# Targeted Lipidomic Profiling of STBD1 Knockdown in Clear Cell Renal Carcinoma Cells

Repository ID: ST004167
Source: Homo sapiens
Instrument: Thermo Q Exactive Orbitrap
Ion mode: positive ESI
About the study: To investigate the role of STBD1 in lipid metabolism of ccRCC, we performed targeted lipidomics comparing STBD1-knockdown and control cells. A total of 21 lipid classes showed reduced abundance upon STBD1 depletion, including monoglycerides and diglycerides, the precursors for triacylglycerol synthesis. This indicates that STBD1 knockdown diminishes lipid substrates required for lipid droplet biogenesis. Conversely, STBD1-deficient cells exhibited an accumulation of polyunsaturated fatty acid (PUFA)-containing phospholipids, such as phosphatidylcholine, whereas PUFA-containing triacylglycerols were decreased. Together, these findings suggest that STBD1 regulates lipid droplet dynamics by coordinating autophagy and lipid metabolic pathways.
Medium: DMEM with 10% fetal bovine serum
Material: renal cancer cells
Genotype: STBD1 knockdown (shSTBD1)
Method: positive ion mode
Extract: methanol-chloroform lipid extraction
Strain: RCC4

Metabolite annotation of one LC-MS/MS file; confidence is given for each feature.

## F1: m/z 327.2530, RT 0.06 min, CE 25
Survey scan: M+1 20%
DOMINANT: 127.1121 [C8H15O+] 89.0604 327.2533 [precursor] 109.1020 [C8H13+] 204.0048 271.2258 81.0705 [C6H9+]
MAJOR: 95.0863 [C7H11+] 85.0654 [C5H9O+]
Assignment: Composition C19H35O4+; not identified further.

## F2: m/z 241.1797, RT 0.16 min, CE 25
DOMINANT: 223.1698 [C14H23O2+ (H2O lost)] 102.1283 99.0807 [C6H11O+ (C8H14O2 lost)]
MAJOR: 108.0131
Assignment: Composition C14H25O3+; not identified further.

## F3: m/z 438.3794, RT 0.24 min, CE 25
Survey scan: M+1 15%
DOMINANT: 89.0599 133.0864 239.1502 [C10H23O6+ (C13H29N lost)] 104.1039 102.1282 301.2479
MAJOR: 96.9814 87.0672
Assignment: Composition C23H52NO6+; not identified further. Class: Organooxygen compounds.

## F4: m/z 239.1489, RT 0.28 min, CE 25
DOMINANT: 89.0605 [C4H9O2+ (C6H14O4 lost)] 102.1283
MAJOR: 133.0863 [C6H13O3+ (C4H10O3 lost)] 196.8752
Assignment: Composition C10H23O6+; not identified further. Class: Organooxygen compounds. May be an in-source fragment.

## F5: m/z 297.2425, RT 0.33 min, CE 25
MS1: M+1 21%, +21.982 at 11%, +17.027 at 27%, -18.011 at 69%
DOMINANT: 279.2325 [C18H31O2+ (H2O lost)]
MAJOR: 261.2218 [C18H29O+ (2 H2O lost)] 121.1016 [C9H13+ (C9H20O3 lost)] 95.0861 [C7H11+] 183.1741 81.0706 [C6H9+]
MINOR: 169.1596 [C11H21O+ (C7H12O2 lost)] 109.1014 [C8H13+ (C10H20O3 lost)] 243.2104 251.2365 275.1703 182.9352 141.1277 [C9H17O+ (C9H16O2 lost)] 149.0966 [C10H13O+ (C8H20O2 lost)]
Assignment: Composition C18H33O3+; not identified further.

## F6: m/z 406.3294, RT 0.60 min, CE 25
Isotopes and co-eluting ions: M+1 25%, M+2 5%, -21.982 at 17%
DOMINANT: 360.3242 [C22H43NNaO+ (CH2O2 lost)] 406.3311 [precursor]
MINOR: 267.1861 171.2180 187.0323
Assignment: Composition C23H45NNaO3+; not identified further.
Candidates for C23H45NO3 [M+Na]+, with the chance of each: Serinolamide A, CCCCCCCCCCCCCC=CCCC(=O)N(C)C(CO)COC 13% | 11-(dodecanoylamino)undecanoic acid, CCCCCCCCCCCC(=O)NCCCCCCCCCCC(=O)O 4% | something else 83%

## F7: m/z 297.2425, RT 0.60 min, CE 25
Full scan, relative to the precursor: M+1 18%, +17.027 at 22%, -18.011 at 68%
DOMINANT: 279.2324 [C18H31O2+ (H2O lost)]
MAJOR: 95.0862 [C7H11+] 261.2202 243.2111 [C18H27+ (3 H2O lost)] 109.1018 [C8H13+ (C10H20O3 lost)] 81.0706 [C6H9+] 121.1019 [C9H13+ (C9H20O3 lost)] 251.2356 80.9487 183.1739 297.2447 [precursor] 135.1169 [C10H15+ (C8H18O3 lost)] 141.1275 [C9H17O+ (C9H16O2 lost)] 83.0863 [C6H11+]
Assignment: Composition C18H33O3+; not identified further.

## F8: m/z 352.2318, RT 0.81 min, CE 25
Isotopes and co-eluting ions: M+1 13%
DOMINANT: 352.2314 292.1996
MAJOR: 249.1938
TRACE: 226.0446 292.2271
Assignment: Unassigned.

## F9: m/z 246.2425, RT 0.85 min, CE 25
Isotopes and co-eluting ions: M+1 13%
DOMINANT: 246.2429 [precursor]
TRACE: 228.2325 [C14H30NO+ (H2O lost)] 106.0868 88.0764
Assignment: Composition C14H32NO2+; not identified further.

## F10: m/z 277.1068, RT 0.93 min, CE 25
DOMINANT: 133.0650 [C9H9O+ (C6H8O4 lost)]
MAJOR: 277.1071 [precursor] 127.0392 [C6H7O3+ (C9H10O2 lost)]
MINOR: 81.0342 [C5H5O+ (C10H12O4 lost)] 109.0289 [C6H5O2+ (C9H12O3 lost)] 99.0446 [C5H7O2+ (C10H10O3 lost)] 151.0752 [C9H11O2+ (C6H6O3 lost)]
TRACE: 97.0289 259.0976
Assignment: Composition C15H17O5+; not identified further.

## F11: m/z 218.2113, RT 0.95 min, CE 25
DOMINANT: 218.2116 [precursor]
TRACE: 200.2009 [C12H26NO+ (H2O lost)] 106.0867 88.0763 102.0918
Assignment: Composition C12H28NO2+; not identified further.

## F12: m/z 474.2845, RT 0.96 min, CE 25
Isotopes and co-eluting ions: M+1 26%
DOMINANT: 119.0859 [C9H11+]
MAJOR: 135.0806 [C9H11O+]
MINOR: 415.2116
TRACE: 281.1377 129.0550
Assignment: Composition C27H40NO6+; not identified further.

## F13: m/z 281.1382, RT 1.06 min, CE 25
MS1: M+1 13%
DOMINANT: 135.0807 [C9H11O+ (C6H10O4 lost)]
MAJOR: 107.0860 [C8H11+ (C7H10O5 lost)]
MINOR: 91.0396 [C3H7O3+ (C12H14O2 lost)] 85.0291 [C4H5O2+ (C11H16O3 lost)] 129.0549 [C6H9O3+ (C9H12O2 lost)] 111.0445 [C6H7O2+ (C9H14O3 lost)] 83.0499 [C5H7O+ (C10H14O4 lost)] 147.0653 [C6H11O4+ (C9H10O lost)] 119.0861 [C9H11+ (C6H10O5 lost)] 81.0345 [C5H5O+]
TRACE: 99.0446 87.0445
Assignment: Composition C15H21O5+; not identified further.
Candidates for C15H22O6 [M+H-H2O]+, with the chance of each: Cc1ccc(C2OC(CO)C(O)C(C(O)CO)O2)cc1C 9% | Cc1ccc(C2OCC(O)C(C(O)C(O)CO)O2)c(C)c1 5% | something else 86%

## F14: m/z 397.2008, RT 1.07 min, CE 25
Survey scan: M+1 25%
DOMINANT: 119.0859 [C9H11+]
TRACE: 397.2011 [precursor] 199.1118 133.0649 111.0445
Assignment: Composition C24H29O5+; not identified further.
Candidates for C24H30O6 [M+H-H2O]+, with the chance of each: Dimethyldibenzylidene sorbitol, Cc1ccc(C2OC3COC(c4ccc(C)c(C)c4)OC3C(C(O)CO)O2)cc1C 21% | Cc1ccc(C)c(C2OC3COC(c4cc(C)ccc4C)OC3C(C(O)CO)O2)c1 7% | something else 72%

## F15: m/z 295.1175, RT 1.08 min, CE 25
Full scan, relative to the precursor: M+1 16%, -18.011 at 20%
DOMINANT: 133.0650 [C9H9O+ (C6H10O5 lost)]
MINOR: 97.0291 [C5H5O2+ (C10H14O4 lost)] 127.0392 [C6H7O3+ (C9H12O3 lost)] 151.0753 [C9H11O2+ (C6H8O4 lost)]
TRACE: 99.0445 [C5H7O2+ (C10H12O4 lost)] 295.1164 [precursor] 85.0290 [C4H5O2+]
Assignment: Level 3: related to the [M+H-H2O]+ ion of 1-O-trans-cinnamoyl-beta-D-glucopyranose, O=C(C=Cc1ccccc1)OC1OC(CO)C(O)C(O)C1O, with +H2 (+2.0157 Da). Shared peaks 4, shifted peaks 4. That gives C15H19O6+. The link is tentative.

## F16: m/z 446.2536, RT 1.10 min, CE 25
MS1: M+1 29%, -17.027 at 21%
DOMINANT: 119.0859 [C9H11+]
MAJOR: 135.0807 [C9H11O+]
MINOR: 415.2130 [C24H31O6+ (CH5N lost)]
TRACE: 281.1387 147.0652 129.0547 107.0861
Assignment: Composition C25H36NO6+; not identified further.

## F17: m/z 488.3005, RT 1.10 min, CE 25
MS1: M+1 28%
DOMINANT: 119.0859 [C9H11+]
MAJOR: 135.0806 [C9H11O+]
MINOR: 415.2137 [C24H31O6+ (C4H11N lost)]
TRACE: 107.0862 281.1393 76.8964
Assignment: Composition C28H42NO6+; not identified further.

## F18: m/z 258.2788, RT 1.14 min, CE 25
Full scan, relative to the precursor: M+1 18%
DOMINANT: 258.2794 [precursor]
MINOR: 104.1076 [C5H14NO+ (C11H22 lost)]
TRACE: 90.0918 [C4H12NO+ (C12H24 lost)] 230.2481 [C14H32NO+ (C2H4 lost)]
Assignment: Composition C16H36NO+; not identified further.

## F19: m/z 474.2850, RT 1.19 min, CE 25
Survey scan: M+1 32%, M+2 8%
DOMINANT: 119.0859 [C9H11+]
MAJOR: 135.0807 [C9H11O+]
MINOR: 415.2128 [C24H31O6+ (C3H9N lost)] 281.1388 [C15H21O5+ (C12H19NO lost)]
TRACE: 129.0550 147.0653
Assignment: Composition C27H40NO6+; not identified further.

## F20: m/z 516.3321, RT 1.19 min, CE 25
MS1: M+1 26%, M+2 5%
DOMINANT: 102.1283 [C6H16N+]
MAJOR: 119.0859 [C9H11+]
MINOR: 85.1019 [C6H13+]
TRACE: 135.0807 415.2113
Assignment: The ion is best explained as C30H46NO6+.

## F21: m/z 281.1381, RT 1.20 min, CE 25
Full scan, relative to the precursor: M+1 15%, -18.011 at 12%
DOMINANT: 135.0807 [C9H11O+ (C6H10O4 lost)]
MAJOR: 107.0860 [C8H11+ (C7H10O5 lost)]
MINOR: 111.0446 [C6H7O2+ (C9H14O3 lost)] 129.0549 [C6H9O3+ (C9H12O2 lost)] 85.0291 [C4H5O2+ (C11H16O3 lost)] 91.0398 [C3H7O3+ (C12H14O2 lost)] 119.0860 [C9H11+ (C6H10O5 lost)] 83.0499 [C5H7O+ (C10H14O4 lost)] 147.0654 [C6H11O4+ (C9H10O lost)] 99.0447 [C5H7O2+ (C10H14O3 lost)]
TRACE: 81.0343 82.9459 87.0447
Assignment: Composition C15H21O5+; not identified further.
Candidates for C15H22O6 [M+H-H2O]+, with the chance of each: Cc1ccc(C2OC(CO)C(O)C(C(O)CO)O2)cc1C 9% | Cc1ccc(C2OCC(O)C(C(O)C(O)CO)O2)c(C)c1 5% | something else 86%

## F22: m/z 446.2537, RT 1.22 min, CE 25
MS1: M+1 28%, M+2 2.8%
DOMINANT: 119.0859 [C9H11+]
MAJOR: 135.0807 [C9H11O+]
MINOR: 415.2115 281.1381
TRACE: 129.0550 147.0655
Assignment: Composition C25H36NO6+; not identified further.

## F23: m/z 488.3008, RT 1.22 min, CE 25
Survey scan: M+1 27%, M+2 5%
DOMINANT: 119.0860 [C9H11+]
MINOR: 135.0811 [C9H11O+] 415.2118 441.3659 109.9705 257.2900
Assignment: Composition C28H42NO6+; not identified further.

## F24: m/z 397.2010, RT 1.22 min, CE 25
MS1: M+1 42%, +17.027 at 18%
DOMINANT: 119.0859 [C9H11+]
TRACE: 133.0650
Assignment: Composition C24H29O5+; not identified further.

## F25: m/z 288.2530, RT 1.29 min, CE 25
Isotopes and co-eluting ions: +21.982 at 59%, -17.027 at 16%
DOMINANT: 106.0868 [C4H12NO2+ (C12H22O lost)] 88.0763 [C4H10NO+] 288.2541 [precursor]
MAJOR: 227.1998 90.9773
MINOR: 220.9359 116.0706 [C5H10NO2+ (C11H24O lost)]
Assignment: Lauryl diethanolamide, CCCCCCCCCCCC(=O)N(CCO)CCO or a close isomer (C16H33NO3, [M+H]+). Class: Fatty Acyls.
Candidates for C16H33NO3 [M+H]+, with the chance of each: Lauryl diethanolamide, CCCCCCCCCCCC(=O)N(CCO)CCO 16% | something else 84%

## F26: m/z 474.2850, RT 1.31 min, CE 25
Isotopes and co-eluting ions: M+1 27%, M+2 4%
DOMINANT: 119.0859 [C9H11+]
MAJOR: 135.0806 [C9H11O+]
MINOR: 415.2148 [C24H31O6+ (C3H9N lost)] 281.1386
TRACE: 147.0651 129.0546
Assignment: Composition C27H40NO6+; not identified further.

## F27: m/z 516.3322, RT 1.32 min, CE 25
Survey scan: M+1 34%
DOMINANT: 102.1283 [C6H16N+]
MAJOR: 119.0859 [C9H11+]
MINOR: 85.1018 [C6H13+]
TRACE: 415.2117 135.0807 281.1365
Assignment: Level 4: C30H46NO6+.

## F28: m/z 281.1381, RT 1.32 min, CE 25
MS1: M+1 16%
DOMINANT: 135.0807 [C9H11O+ (C6H10O4 lost)]
MAJOR: 107.0862 [C8H11+ (C7H10O5 lost)]
MINOR: 129.0550 [C6H9O3+ (C9H12O2 lost)] 91.0397 [C3H7O3+ (C12H14O2 lost)] 85.0292 [C4H5O2+ (C11H16O3 lost)] 111.0446 [C6H7O2+ (C9H14O3 lost)] 82.9455 81.0705 [C6H9+] 119.0856 [C9H11+ (C6H10O5 lost)] 147.0654 [C6H11O4+ (C9H10O lost)] 83.0495 [C5H7O+ (C10H14O4 lost)] 81.0343 [C5H5O+] 99.0445 [C5H7O2+ (C10H14O3 lost)]
TRACE: 148.8245
Assignment: Composition C15H21O5+; not identified further.
Candidates for C15H22O6 [M+H-H2O]+, with the chance of each: Cc1ccc(C2OC(CO)C(O)C(C(O)CO)O2)cc1C 10% | Cc1ccc(C2OCC(O)C(C(O)C(O)CO)O2)cc1C 5% | something else 85%

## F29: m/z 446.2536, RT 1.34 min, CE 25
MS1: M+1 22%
DOMINANT: 119.0859 [C9H11+]
MAJOR: 135.0808 [C9H11O+]
MINOR: 281.1394 [C15H21O5+ (C10H15NO lost)] 415.2108
TRACE: 129.0549 147.0661 111.0448
Assignment: Composition C25H36NO6+; not identified further.

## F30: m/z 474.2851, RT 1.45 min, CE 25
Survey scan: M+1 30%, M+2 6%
DOMINANT: 119.0859 [C9H11+]
MAJOR: 135.0807 [C9H11O+]
MINOR: 415.2109 281.1388 [C15H21O5+ (C12H19NO lost)]
TRACE: 85.0293 380.9922 130.1042
Assignment: Composition C27H40NO6+; not identified further.

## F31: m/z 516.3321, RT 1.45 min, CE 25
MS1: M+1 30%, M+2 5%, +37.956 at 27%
DOMINANT: 102.1283 [C6H16N+]
MAJOR: 119.0859 [C9H11+]
MINOR: 85.1018 [C6H13+] 135.0807 [C9H11O+]
TRACE: 301.7086 457.2346
Assignment: Precursor ion composition C30H46NO6+; no structure assigned.

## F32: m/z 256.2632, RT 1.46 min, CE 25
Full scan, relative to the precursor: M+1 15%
DOMINANT: 256.2635 [precursor]
TRACE: 88.0765 [C4H10NO+ (C12H24 lost)] 102.0918 [C5H12NO+ (C11H22 lost)] 96.9444 144.1258 200.9377 138.1417
Assignment: Composition C16H34NO+; not identified further.
Candidates for C16H33NO [M+H]+, with the chance of each: 4-Dodecylmorpholine, CCCCCCCCCCCCN1CCOCC1 23% | Palmitamide, CCCCCCCCCCCCCCCC(N)=O 12% | something else 65%

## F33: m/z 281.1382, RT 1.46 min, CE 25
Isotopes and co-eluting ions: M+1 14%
DOMINANT: 135.0804 [C9H11O+ (C6H10O4 lost)]
MAJOR: 107.0860 [C8H11+ (C7H10O5 lost)] 129.0546 [C6H9O3+ (C9H12O2 lost)] 91.0393 [C3H7O3+ (C12H14O2 lost)] 111.0442 [C6H7O2+ (C9H14O3 lost)] 82.9455 85.0287 [C4H5O2+ (C11H16O3 lost)] 278.7741
MINOR: 88.0955 81.0882 95.9686
Assignment: Composition C15H21O5+; not identified further.
Candidates for C15H22O6 [M+H-H2O]+, with the chance of each: Cc1ccc(C2OC(CO)C(O)C(C(O)CO)O2)cc1C 10% | Cc1ccc(C2OCC(O)C(C(O)C(O)CO)O2)cc1C 5% | something else 85%
